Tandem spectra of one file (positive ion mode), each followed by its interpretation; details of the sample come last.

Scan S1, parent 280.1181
175.0577[10];178.0492[79] <C9H8NO3+>;179.0501[11];180.9724[7];192.0657[100] <C10H10NO3+ loss of C4H8O2>;193.0718[19];211.1407[7];234.1130[35] <C13H16NO3+ loss of CH2O2>;235.1197[8];236.8427[6];236.9034[8];243.9966[5]
Assignment: C14H18NO5+; most likely C14H17NO5 as [M+H]+. No structure assigned. Likely class: Carboxylic acids and derivatives. RT = 3.7 min.
Possible structures for C14H17NO5 [M+H]+ (probability): CC(C)CC(C(=O)O)N1Cc2c(O)cc(O)cc2C1=O (in silico) (0.22); other (0.78)

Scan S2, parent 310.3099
228.2315[100] <C14H30NO+ loss of C6H10>;229.2347[19];310.3078[10] <precursor>
Assignment: C20H40NO+; most likely C20H39NO as [M+H]+. No structure assigned. RT = 8.5 min.
Possible structures for C20H39NO [M+H]+ (probability): N-cyclohexyltetradecanamide, CCCCCCCCCCCCCC(=O)NC1CCCCC1 (0.46); other (0.54)

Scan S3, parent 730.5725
170.9927[8];184.0399[8] <C11H6NO2+>;184.0741[100] <C5H15NO4P+>;185.0777[17];218.1201[7];255.1692[7];260.1594[11];288.1641[13];306.1676[37];309.3125[7];390.2124[7];393.2851[10];395.3360[9];431.0457[10];463.3176[9] <C24H48O6P+>;478.3236[7];560.3327[10];560.4005[9];580.1653[7];589.5535[38] <C39H73O3+>;590.5604[42] <C35H77NO3P+>;612.4183[12];620.3390[8];671.4658[10];672.4410[11];673.4612[10];727.4715[8];728.4734[7]
Assignment: Tentative composition C41H81NO7P+. Likely class: Glycerophospholipids. RT = 9.1 min

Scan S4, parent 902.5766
599.5027[100] <C39H67O4+>;600.5050[40];601.5139[15]
Assignment: Ion formula C47H85NO13P+; adduct and structure open. Likely class: Glycerophospholipids. RT = 9.7 min

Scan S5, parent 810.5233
236.0286[100] <C5H12NNaO6P+>;237.0327[7];575.5043[13] <C37H67O4+>;576.5056[7];597.4825[19];598.4973[6];599.5018[6];695.4564[5];696.4705[5];810.5214[4] <precursor>
Assignment: C42H78NNaO10P+; most likely C42H78NO10P as [M+Na]+. No structure assigned. Likely class: Glycerophospholipids. RT = 10.7 min.
Possible structures for C42H78NO10P [M+Na]+ (probability): CCCCCC=CCC=CCCCCCCCC(=O)OC(COC(=O)CCCCCCCCCCCCCCC)COP(=O)(O)OCCNC(C)C(=O)O (0.30); other (0.70)

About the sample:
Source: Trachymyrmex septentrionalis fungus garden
Mass spectrometer: maXis
Study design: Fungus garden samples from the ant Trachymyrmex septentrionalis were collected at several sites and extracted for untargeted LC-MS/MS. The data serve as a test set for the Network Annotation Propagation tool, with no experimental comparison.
Extract: dichloromethane/methanol
Method: C18 reversed phase, ESI, maXis Q-TOF
Material: fungus garden
Dataset: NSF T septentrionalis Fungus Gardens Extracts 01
